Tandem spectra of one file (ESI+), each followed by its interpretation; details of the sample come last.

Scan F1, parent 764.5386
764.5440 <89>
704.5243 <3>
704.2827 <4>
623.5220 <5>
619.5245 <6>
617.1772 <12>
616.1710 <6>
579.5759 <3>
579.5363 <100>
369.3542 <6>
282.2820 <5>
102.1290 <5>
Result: phosphatidylserine; PS 34:0; C40H78NO10P; [M+H]+. Elutes at 8.3 min.
Assigned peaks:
764.5440: C40H79NO10P+ (precursor)
623.5220: C38H71O6+
619.5245: C39H72O3P+
579.5363: C37H71O4+
369.3542: C27H45+

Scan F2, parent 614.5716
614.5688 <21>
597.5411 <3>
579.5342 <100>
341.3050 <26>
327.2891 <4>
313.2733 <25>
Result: Level 3: DG 16:0_18:0 | C37H72O5 | [M+NH4]+. Elutes at 8.4 min.
Assigned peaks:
614.5688: C37H76NO5+ (precursor)
579.5342: C37H71O4+
341.3050: C21H41O3+
313.2733: C19H37O3+

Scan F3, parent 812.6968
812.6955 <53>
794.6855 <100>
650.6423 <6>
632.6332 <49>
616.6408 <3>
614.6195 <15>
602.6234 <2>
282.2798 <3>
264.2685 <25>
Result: Likely formula C48H93NO8 ([M+H]+, ion C48H94NO8+). Class: Sphingolipids. Confidence 1.00. Elutes at 8.4 min.
Assigned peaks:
812.6955: C48H94NO8+ (precursor)
794.6855: C48H92NO7+
650.6423: C42H84NO3+
632.6332: C42H82NO2+
264.2685: C18H34N+

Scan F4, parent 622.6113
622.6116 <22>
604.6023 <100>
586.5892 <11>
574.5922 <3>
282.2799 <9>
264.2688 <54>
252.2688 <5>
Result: ceramide; Cer 18:1;O2/22:0; C40H79NO3; [M+H]+. Double-bond positions are not determined. Elutes at 8.4 min.
Assigned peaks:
622.6116: C40H80NO3+ (precursor)
604.6023: C40H78NO2+
586.5892: C40H76NO+
282.2799: C18H36NO+
264.2688: C18H34N+
252.2688: C17H34N+

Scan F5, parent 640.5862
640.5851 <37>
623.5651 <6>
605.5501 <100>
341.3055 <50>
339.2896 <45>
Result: Fragments are those of a diacylglycerol. Mass fits DG 18:0_18:1, C39H74O5, as [M+NH4]+. Double-bond positions are not determined. Elutes at 8.4 min.
Assigned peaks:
640.5851: C39H78NO5+ (precursor)
623.5651: C39H75O5+
605.5501: C39H73O4+
341.3055: C21H41O3+
339.2896: C21H39O3+

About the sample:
Run type: pooled QC
Method: positive ion mode
Title: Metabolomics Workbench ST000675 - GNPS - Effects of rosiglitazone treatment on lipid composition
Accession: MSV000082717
